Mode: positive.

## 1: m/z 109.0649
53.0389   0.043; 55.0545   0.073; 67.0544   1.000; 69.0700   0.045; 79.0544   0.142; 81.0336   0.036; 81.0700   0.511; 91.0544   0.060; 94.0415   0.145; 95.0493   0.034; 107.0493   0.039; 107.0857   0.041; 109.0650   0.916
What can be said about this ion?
Ion C7H9O+, likely [M+H]+ of C7H8O; structure open. Observed at 14.3 min.
Annotated peaks: m/z 109.0650 precursor; m/z 94.0415 C6H6O+•; m/z 91.0544 C7H7+ loss of H2O; m/z 81.0700 C6H9+ loss of CO; m/z 79.0544 C6H7+ loss of CH2O; m/z 67.0544 C5H7+ loss of C2H2O; m/z 55.0545 C4H7+ loss of C3H2O; m/z 53.0389 C4H5+ loss of C3H4O

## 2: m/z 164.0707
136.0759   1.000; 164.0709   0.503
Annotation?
Ion formula C9H10NO2+; adduct and structure open. Observed at 14.3 min.
Annotated peaks: m/z 164.0709 precursor; m/z 136.0759 C8H10NO+ loss of CO

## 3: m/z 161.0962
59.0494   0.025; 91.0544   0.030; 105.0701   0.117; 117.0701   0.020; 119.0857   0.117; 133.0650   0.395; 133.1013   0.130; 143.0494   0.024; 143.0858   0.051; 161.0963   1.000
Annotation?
Ion formula C11H13O+; adduct and structure open. Observed at 14.4 min.
Annotated peaks: m/z 161.0963 precursor; m/z 143.0858 C11H11+ loss of H2O; m/z 133.1013 C10H13+ loss of CO; m/z 133.0650 C9H9O+ loss of C2H4; m/z 119.0857 C9H11+ loss of C2H2O; m/z 117.0701 C9H9+ loss of C2H4O; m/z 105.0701 C8H9+ loss of C3H4O; m/z 91.0544 C7H7+ loss of C4H6O; m/z 59.0494 C3H7O+ loss of C8H6

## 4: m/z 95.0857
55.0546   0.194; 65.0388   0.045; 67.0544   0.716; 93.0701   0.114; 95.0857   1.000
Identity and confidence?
Ion formula C7H11+; adduct and structure open. Observed at 14.4 min.
Annotated peaks: m/z 95.0857 precursor; m/z 67.0544 C5H7+ loss of C2H4; m/z 65.0388 C5H5+ loss of C2H6; m/z 55.0546 C4H7+ loss of C3H4

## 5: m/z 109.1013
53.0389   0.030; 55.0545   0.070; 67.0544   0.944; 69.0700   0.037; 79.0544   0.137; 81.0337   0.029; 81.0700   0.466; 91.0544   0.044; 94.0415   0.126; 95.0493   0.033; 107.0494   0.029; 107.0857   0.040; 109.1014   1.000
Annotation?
Ion formula C8H13+; adduct and structure open. Observed at 14.4 min.
Annotated peaks: m/z 109.1014 precursor; m/z 81.0700 C6H9+ loss of C2H4; m/z 79.0544 C6H7+ loss of C2H6; m/z 67.0544 C5H7+ loss of C3H6; m/z 55.0545 C4H7+ loss of C4H6

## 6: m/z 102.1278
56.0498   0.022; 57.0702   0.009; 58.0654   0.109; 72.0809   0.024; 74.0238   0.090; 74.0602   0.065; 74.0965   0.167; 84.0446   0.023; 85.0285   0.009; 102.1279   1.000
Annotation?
Ion C6H16N+, likely [M+H]+ of C6H15N; structure open. Likely class: Organonitrogen compounds. Observed at 14.5 min.
Possible structures for C6H15N [M+H]+ (probability): 0.57 Triethylamine, CCN(CC)CC; 0.04 hexylamine, CCCCCCN; 0.39 not listed
Annotated peaks: m/z 102.1279 precursor; m/z 74.0965 C4H12N+ loss of C2H4; m/z 72.0809 C4H10N+ loss of C2H6; m/z 58.0654 C3H8N+ loss of C3H8; m/z 57.0702 C4H9+ loss of C2H7N

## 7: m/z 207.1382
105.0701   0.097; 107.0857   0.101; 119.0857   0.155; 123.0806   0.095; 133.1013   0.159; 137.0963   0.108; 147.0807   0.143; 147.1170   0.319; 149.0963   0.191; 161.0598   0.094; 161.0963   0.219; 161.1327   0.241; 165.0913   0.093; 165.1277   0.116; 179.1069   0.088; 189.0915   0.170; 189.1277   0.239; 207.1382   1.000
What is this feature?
Ion formula C13H19O2+; adduct and structure open. Observed at 14.5 min.
Annotated peaks: m/z 207.1382 precursor; m/z 189.1277 C13H17O+ loss of H2O; m/z 179.1069 C11H15O2+ loss of C2H4; m/z 165.1277 C11H17O+ loss of C2H2O; m/z 165.0913 C10H13O2+ loss of C3H6; m/z 161.1327 C12H17+ loss of CH2O2; m/z 161.0963 C11H13O+ loss of C2H6O; m/z 149.0963 C10H13O+ loss of C3H6O; m/z 147.1170 C11H15+ loss of C2H4O2; m/z 147.0807 C10H11O+ loss of C3H8O; m/z 137.0963 C9H13O+ loss of C4H6O; m/z 133.1013 C10H13+ loss of C3H6O2; m/z 123.0806 C8H11O+ loss of C5H8O; m/z 119.0857 C9H11+ loss of C4H8O2; m/z 107.0857 C8H11+ loss of C5H8O2; m/z 105.0701 C8H9+ loss of C5H10O2

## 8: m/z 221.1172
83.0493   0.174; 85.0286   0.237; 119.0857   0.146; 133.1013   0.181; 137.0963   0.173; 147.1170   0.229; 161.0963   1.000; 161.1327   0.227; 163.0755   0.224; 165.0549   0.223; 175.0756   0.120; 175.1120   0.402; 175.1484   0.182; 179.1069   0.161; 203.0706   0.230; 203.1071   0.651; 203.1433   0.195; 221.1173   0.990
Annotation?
Ion formula C13H17O3+; adduct and structure open. Observed at 14.5 min.
Annotated peaks: m/z 221.1173 precursor; m/z 203.1071 C13H15O2+ loss of H2O; m/z 179.1069 C11H15O2+ loss of C2H2O; m/z 175.1120 C12H15O+ loss of CH2O2; m/z 175.0756 C11H11O2+ loss of C2H6O; m/z 165.0549 C9H9O3+ loss of C4H8; m/z 163.0755 C10H11O2+ loss of C3H6O; m/z 161.0963 C11H13O+ loss of C2H4O2; m/z 147.1170 C11H15+ loss of C2H2O3; m/z 137.0963 C9H13O+ loss of C4H4O2; m/z 133.1013 C10H13+ loss of C3H4O3; m/z 119.0857 C9H11+ loss of C4H6O3; m/z 85.0286 C4H5O2+ loss of C9H12O; m/z 83.0493 C5H7O+ loss of C8H10O2

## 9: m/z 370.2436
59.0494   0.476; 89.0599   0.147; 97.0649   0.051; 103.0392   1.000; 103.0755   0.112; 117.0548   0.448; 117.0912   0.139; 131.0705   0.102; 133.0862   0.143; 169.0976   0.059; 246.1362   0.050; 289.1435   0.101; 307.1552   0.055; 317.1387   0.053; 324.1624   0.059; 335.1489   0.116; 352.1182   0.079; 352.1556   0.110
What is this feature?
Ion C16H36NO8+, likely [M+NH4]+ of C16H32O8; structure open. Likely class: Carboxylic acids and derivatives. Observed at 14.6 min.
Annotated peaks: m/z 133.0862 C6H13O3+; m/z 131.0705 C6H11O3+; m/z 117.0912 C6H13O2+; m/z 117.0548 C5H9O3+; m/z 103.0755 C5H11O2+; m/z 103.0392 C4H7O3+; m/z 97.0649 C6H9O+; m/z 89.0599 C4H9O2+; m/z 59.0494 C3H7O+

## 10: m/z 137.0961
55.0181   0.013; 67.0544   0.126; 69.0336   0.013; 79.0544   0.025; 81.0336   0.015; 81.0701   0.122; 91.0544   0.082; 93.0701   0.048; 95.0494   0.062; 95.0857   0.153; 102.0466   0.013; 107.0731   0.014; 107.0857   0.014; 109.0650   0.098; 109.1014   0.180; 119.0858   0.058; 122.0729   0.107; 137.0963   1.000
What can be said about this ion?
Ion formula C9H13O+; adduct and structure open. Co-elutes with scan 8, which gives this ion as a fragment: possibly formed in the source. Observed at 14.6 min.
Annotated peaks: m/z 137.0963 precursor; m/z 122.0729 C8H10O+•; m/z 119.0858 C9H11+ loss of H2O; m/z 109.1014 C8H13+ loss of CO; m/z 109.0650 C7H9O+ loss of C2H4; m/z 107.0857 C8H11+ loss of CH2O; m/z 95.0857 C7H11+ loss of C2H2O; m/z 95.0494 C6H7O+ loss of C3H6; m/z 93.0701 C7H9+ loss of C2H4O; m/z 91.0544 C7H7+ loss of C2H6O; m/z 81.0701 C6H9+ loss of C3H4O; m/z 81.0336 C5H5O+ loss of C4H8; m/z 79.0544 C6H7+ loss of C3H6O; m/z 69.0336 C4H5O+ loss of C5H8; m/z 67.0544 C5H7+ loss of C4H6O; m/z 55.0181 C3H3O+ loss of C6H10

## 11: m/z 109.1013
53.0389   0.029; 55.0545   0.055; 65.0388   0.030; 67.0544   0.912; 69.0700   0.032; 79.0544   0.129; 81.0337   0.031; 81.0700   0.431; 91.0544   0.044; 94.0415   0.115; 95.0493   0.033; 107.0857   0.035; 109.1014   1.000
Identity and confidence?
Ion formula C8H13+; adduct and structure open. Observed at 14.6 min.
Annotated peaks: m/z 109.1014 precursor; m/z 81.0700 C6H9+ loss of C2H4; m/z 79.0544 C6H7+ loss of C2H6; m/z 67.0544 C5H7+ loss of C3H6; m/z 55.0545 C4H7+ loss of C4H6

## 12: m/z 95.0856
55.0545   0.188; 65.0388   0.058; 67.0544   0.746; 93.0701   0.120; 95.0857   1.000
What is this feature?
Ion formula C7H11+; adduct and structure open. Observed at 14.6 min.
Annotated peaks: m/z 95.0857 precursor; m/z 67.0544 C5H7+ loss of C2H4; m/z 65.0388 C5H5+ loss of C2H6; m/z 55.0545 C4H7+ loss of C3H4

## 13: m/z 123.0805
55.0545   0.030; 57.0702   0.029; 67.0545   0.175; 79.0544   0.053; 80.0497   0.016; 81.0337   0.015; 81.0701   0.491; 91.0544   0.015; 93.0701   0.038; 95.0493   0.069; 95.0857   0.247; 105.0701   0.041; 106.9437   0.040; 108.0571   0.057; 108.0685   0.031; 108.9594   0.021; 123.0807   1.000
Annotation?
Ion formula C8H11O+; adduct and structure open. Observed at 14.6 min.
Annotated peaks: m/z 123.0807 precursor; m/z 108.0571 C7H8O+•; m/z 105.0701 C8H9+ loss of H2O; m/z 95.0857 C7H11+ loss of CO; m/z 95.0493 C6H7O+ loss of C2H4; m/z 93.0701 C7H9+ loss of CH2O; m/z 81.0701 C6H9+ loss of C2H2O; m/z 79.0544 C6H7+ loss of C2H4O; m/z 67.0545 C5H7+ loss of C3H4O; m/z 57.0702 C4H9+ loss of C4H2O; m/z 55.0545 C4H7+ loss of C4H4O

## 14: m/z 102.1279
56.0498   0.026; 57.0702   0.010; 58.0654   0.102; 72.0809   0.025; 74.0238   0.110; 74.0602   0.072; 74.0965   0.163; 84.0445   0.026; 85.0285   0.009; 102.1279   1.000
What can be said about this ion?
Ion C6H16N+, likely [M+H]+ of C6H15N; structure open. Observed at 14.6 min.
Possible structures for C6H15N [M+H]+ (probability): 0.57 Triethylamine, CCN(CC)CC; 0.04 hexylamine, CCCCCCN; 0.39 not listed
Annotated peaks: m/z 102.1279 precursor; m/z 74.0965 C4H12N+ loss of C2H4; m/z 72.0809 C4H10N+ loss of C2H6; m/z 58.0654 C3H8N+ loss of C3H8; m/z 57.0702 C4H9+ loss of C2H7N

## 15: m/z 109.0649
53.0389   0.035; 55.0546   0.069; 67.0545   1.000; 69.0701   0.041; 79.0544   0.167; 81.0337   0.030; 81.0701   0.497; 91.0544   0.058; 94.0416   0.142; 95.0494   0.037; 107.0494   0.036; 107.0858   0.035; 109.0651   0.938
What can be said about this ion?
Ion formula C7H9O+; adduct and structure open. Observed at 14.6 min.
Annotated peaks: m/z 109.0651 precursor; m/z 94.0416 C6H6O+•; m/z 91.0544 C7H7+ loss of H2O; m/z 81.0701 C6H9+ loss of CO; m/z 79.0544 C6H7+ loss of CH2O; m/z 67.0545 C5H7+ loss of C2H2O; m/z 55.0546 C4H7+ loss of C3H2O

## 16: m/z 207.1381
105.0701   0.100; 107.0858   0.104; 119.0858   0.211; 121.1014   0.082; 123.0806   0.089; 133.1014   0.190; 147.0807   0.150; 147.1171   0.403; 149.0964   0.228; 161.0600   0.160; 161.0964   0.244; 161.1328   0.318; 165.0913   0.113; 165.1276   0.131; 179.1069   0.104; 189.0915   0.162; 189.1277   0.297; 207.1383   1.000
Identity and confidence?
Ion formula C13H19O2+; adduct and structure open. Observed at 14.7 min.
Annotated peaks: m/z 207.1383 precursor; m/z 189.1277 C13H17O+ loss of H2O; m/z 179.1069 C11H15O2+ loss of C2H4; m/z 165.1276 C11H17O+ loss of C2H2O; m/z 165.0913 C10H13O2+ loss of C3H6; m/z 161.1328 C12H17+ loss of CH2O2; m/z 161.0964 C11H13O+ loss of C2H6O; m/z 149.0964 C10H13O+ loss of C3H6O; m/z 147.1171 C11H15+ loss of C2H4O2; m/z 147.0807 C10H11O+ loss of C3H8O; m/z 133.1014 C10H13+ loss of C3H6O2; m/z 123.0806 C8H11O+ loss of C5H8O; m/z 121.1014 C9H13+ loss of C4H6O2; m/z 119.0858 C9H11+ loss of C4H8O2; m/z 107.0858 C8H11+ loss of C5H8O2; m/z 105.0701 C8H9+ loss of C5H10O2

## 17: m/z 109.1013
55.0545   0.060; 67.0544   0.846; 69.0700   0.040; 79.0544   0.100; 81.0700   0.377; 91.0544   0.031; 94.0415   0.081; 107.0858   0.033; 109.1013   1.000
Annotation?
Ion formula C8H13+; adduct and structure open. Observed at 14.8 min.
Annotated peaks: m/z 109.1013 precursor; m/z 81.0700 C6H9+ loss of C2H4; m/z 79.0544 C6H7+ loss of C2H6; m/z 69.0700 C5H9+ loss of C3H4; m/z 67.0544 C5H7+ loss of C3H6; m/z 55.0545 C4H7+ loss of C4H6

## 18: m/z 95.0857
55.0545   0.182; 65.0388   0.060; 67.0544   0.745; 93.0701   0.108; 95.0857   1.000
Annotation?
Ion formula C7H11+; adduct and structure open. Observed at 14.8 min.
Annotated peaks: m/z 95.0857 precursor; m/z 67.0544 C5H7+ loss of C2H4; m/z 65.0388 C5H5+ loss of C2H6; m/z 55.0545 C4H7+ loss of C3H4

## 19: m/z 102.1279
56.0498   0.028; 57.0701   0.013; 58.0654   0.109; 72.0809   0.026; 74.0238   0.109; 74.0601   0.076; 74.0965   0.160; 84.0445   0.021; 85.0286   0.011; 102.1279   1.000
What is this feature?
Ion C6H16N+, likely [M+H]+ of C6H15N; structure open. Observed at 14.8 min.
Possible structures for C6H15N [M+H]+ (probability): 0.57 Triethylamine, CCN(CC)CC; 0.04 hexylamine, CCCCCCN; 0.39 not listed
Annotated peaks: m/z 102.1279 precursor; m/z 74.0965 C4H12N+ loss of C2H4; m/z 72.0809 C4H10N+ loss of C2H6; m/z 58.0654 C3H8N+ loss of C3H8; m/z 57.0701 C4H9+ loss of C2H7N

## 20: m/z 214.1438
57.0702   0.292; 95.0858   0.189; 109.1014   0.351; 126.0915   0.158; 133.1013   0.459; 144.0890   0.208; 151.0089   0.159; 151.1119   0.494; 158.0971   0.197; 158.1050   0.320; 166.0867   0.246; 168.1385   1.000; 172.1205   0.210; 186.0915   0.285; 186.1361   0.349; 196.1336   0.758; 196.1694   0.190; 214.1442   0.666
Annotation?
Ion formula C11H20NO3+; adduct and structure open. Observed at 14.8 min.
Annotated peaks: m/z 214.1442 precursor; m/z 196.1336 C11H18NO2+ loss of H2O; m/z 168.1385 C10H18NO+ loss of CH2O2; m/z 166.0867 C9H12NO2+ loss of C2H8O; m/z 151.1119 C10H15O+ loss of CH5NO2; m/z 133.1013 C10H13+ loss of CH7NO3; m/z 126.0915 C7H12NO+ loss of C4H8O2; m/z 109.1014 C8H13+ loss of C3H7NO3; m/z 95.0858 C7H11+ loss of C4H9NO3; m/z 57.0702 C4H9+ loss of C7H11NO3

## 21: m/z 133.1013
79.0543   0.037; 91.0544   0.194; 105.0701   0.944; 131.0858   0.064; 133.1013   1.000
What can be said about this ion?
Ion formula C10H13+; adduct and structure open. Observed at 14.8 min.
Annotated peaks: m/z 133.1013 precursor; m/z 105.0701 C8H9+ loss of C2H4; m/z 91.0544 C7H7+ loss of C3H6

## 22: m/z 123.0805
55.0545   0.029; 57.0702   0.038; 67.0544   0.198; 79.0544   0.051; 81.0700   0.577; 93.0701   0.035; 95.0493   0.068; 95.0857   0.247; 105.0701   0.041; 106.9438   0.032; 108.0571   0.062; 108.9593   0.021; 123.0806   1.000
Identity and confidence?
Ion formula C8H11O+; adduct and structure open. Observed at 14.9 min.
Annotated peaks: m/z 123.0806 precursor; m/z 108.0571 C7H8O+•; m/z 105.0701 C8H9+ loss of H2O; m/z 95.0857 C7H11+ loss of CO; m/z 95.0493 C6H7O+ loss of C2H4; m/z 93.0701 C7H9+ loss of CH2O; m/z 81.0700 C6H9+ loss of C2H2O; m/z 79.0544 C6H7+ loss of C2H4O; m/z 67.0544 C5H7+ loss of C3H4O; m/z 57.0702 C4H9+ loss of C4H2O; m/z 55.0545 C4H7+ loss of C4H4O

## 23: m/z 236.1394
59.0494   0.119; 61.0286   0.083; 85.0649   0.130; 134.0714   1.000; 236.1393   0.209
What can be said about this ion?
Ion C12H18N3O2+, likely [M+H]+ of C12H17N3O2; structure open. Observed at 14.9 min.
Annotated peaks: m/z 236.1393 precursor; m/z 134.0714 C7H8N3+ loss of C5H10O2; m/z 85.0649 C5H9O+ loss of C7H9N3O; m/z 61.0286 C2H5O2+ loss of C10H13N3; m/z 59.0494 C3H7O+ loss of C9H11N3O

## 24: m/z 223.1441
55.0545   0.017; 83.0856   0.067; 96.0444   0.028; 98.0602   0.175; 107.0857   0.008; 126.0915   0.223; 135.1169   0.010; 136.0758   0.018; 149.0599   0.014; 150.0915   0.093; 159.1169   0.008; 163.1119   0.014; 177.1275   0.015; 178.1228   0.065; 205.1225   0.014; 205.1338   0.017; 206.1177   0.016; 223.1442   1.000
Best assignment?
Ion formula C12H19N2O2+; adduct and structure open. Observed at 14.9 min.
Annotated peaks: m/z 223.1442 precursor; m/z 206.1177 C12H16NO2+ loss of NH3; m/z 205.1338 C12H17N2O+ loss of H2O; m/z 178.1228 C11H16NO+ loss of CH3NO; m/z 163.1119 C11H15O+ loss of CH4N2O; m/z 150.0915 C9H12NO+ loss of C3H7NO; m/z 149.0599 C9H9O2+ loss of C3H10N2; m/z 136.0758 C8H10NO+ loss of C4H9NO; m/z 135.1169 C10H15+ loss of C2H4N2O2; m/z 126.0915 C7H12NO+ loss of C5H7NO; m/z 98.0602 C5H8NO+ loss of C7H11NO; m/z 96.0444 C5H6NO+ loss of C7H13NO; m/z 83.0856 C6H11+ loss of C6H8N2O2; m/z 55.0545 C4H7+ loss of C8H12N2O2

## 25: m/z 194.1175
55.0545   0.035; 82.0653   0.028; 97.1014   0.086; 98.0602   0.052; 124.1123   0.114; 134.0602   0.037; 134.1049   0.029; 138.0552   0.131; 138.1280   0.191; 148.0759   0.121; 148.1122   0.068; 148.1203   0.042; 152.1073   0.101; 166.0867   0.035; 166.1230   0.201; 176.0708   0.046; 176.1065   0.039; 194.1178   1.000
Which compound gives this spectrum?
Ion formula C11H16NO2+; adduct and structure open. Observed at 14.9 min.
Annotated peaks: m/z 194.1178 precursor; m/z 176.1065 C11H14NO+ loss of H2O; m/z 166.1230 C10H16NO+ loss of CO; m/z 166.0867 C9H12NO2+ loss of C2H4; m/z 152.1073 C9H14NO+ loss of C2H2O; m/z 148.1122 C10H14N+ loss of CH2O2; m/z 148.0759 C9H10NO+ loss of C2H6O; m/z 138.1280 C9H16N+ loss of C2O2; m/z 138.0552 C7H8NO2+ loss of C4H8; m/z 134.0602 C8H8NO+ loss of C3H8O; m/z 124.1123 C8H14N+ loss of C3H2O2; m/z 98.0602 C5H8NO+ loss of C6H8O; m/z 97.1014 C7H13+ loss of C4H3NO2; m/z 82.0653 C5H8N+ loss of C6H8O2; m/z 55.0545 C4H7+ loss of C7H9NO2

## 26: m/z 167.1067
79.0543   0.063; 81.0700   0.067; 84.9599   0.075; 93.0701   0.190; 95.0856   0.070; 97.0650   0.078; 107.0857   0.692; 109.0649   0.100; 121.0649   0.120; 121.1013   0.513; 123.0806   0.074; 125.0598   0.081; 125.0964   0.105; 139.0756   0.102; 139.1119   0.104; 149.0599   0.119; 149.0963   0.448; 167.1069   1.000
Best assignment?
Ion C10H15O2+, likely [M+H]+ of C10H14O2; structure open. Observed at 14.9 min.
Annotated peaks: m/z 167.1069 precursor; m/z 149.0963 C10H13O+ loss of H2O; m/z 139.1119 C9H15O+ loss of CO; m/z 139.0756 C8H11O2+ loss of C2H4; m/z 125.0964 C8H13O+ loss of C2H2O; m/z 125.0598 C7H9O2+ loss of C3H6; m/z 123.0806 C8H11O+ loss of C2H4O; m/z 121.1013 C9H13+ loss of CH2O2; m/z 121.0649 C8H9O+ loss of C2H6O; m/z 109.0649 C7H9O+ loss of C3H6O; m/z 107.0857 C8H11+ loss of C2H4O2; m/z 97.0650 C6H9O+ loss of C4H6O; m/z 95.0856 C7H11+ loss of C3H4O2; m/z 93.0701 C7H9+ loss of C3H6O2; m/z 81.0700 C6H9+ loss of C4H6O2; m/z 79.0543 C6H7+ loss of C4H8O2

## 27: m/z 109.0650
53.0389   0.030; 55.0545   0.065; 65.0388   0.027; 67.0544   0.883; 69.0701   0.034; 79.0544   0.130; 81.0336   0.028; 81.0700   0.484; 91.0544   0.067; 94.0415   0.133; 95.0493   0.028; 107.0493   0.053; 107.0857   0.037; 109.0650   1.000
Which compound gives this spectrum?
Ion formula C7H9O+; adduct and structure open. Observed at 15.0 min.
Annotated peaks: m/z 109.0650 precursor; m/z 94.0415 C6H6O+•; m/z 91.0544 C7H7+ loss of H2O; m/z 81.0700 C6H9+ loss of CO; m/z 79.0544 C6H7+ loss of CH2O; m/z 67.0544 C5H7+ loss of C2H2O; m/z 55.0545 C4H7+ loss of C3H2O

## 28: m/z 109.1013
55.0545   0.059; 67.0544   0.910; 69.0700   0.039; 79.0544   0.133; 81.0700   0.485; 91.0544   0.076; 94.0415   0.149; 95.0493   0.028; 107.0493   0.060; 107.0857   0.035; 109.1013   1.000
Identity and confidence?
Ion formula C8H13+; adduct and structure open. Observed at 15.0 min.
Annotated peaks: m/z 109.1013 precursor; m/z 81.0700 C6H9+ loss of C2H4; m/z 79.0544 C6H7+ loss of C2H6; m/z 69.0700 C5H9+ loss of C3H4; m/z 67.0544 C5H7+ loss of C3H6; m/z 55.0545 C4H7+ loss of C4H6

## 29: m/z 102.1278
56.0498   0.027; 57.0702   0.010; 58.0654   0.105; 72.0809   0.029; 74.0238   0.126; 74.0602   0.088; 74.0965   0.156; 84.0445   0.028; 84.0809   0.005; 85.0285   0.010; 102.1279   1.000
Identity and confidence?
Ion C6H16N+, likely [M+H]+ of C6H15N; structure open. Observed at 15.0 min.
Possible structures for C6H15N [M+H]+ (probability): 0.57 Triethylamine, CCN(CC)CC; 0.04 hexylamine, CCCCCCN; 0.39 not listed
Annotated peaks: m/z 102.1279 precursor; m/z 74.0965 C4H12N+ loss of C2H4; m/z 72.0809 C4H10N+ loss of C2H6; m/z 58.0654 C3H8N+ loss of C3H8; m/z 57.0702 C4H9+ loss of C2H7N

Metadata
MS platform: Q Exactive HF
Method: LC-HRMS Q Exactive HF, positive mode
Extract: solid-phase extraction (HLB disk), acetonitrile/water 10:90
Setting: river, Luxembourg monitoring
Material: river surface water
Project: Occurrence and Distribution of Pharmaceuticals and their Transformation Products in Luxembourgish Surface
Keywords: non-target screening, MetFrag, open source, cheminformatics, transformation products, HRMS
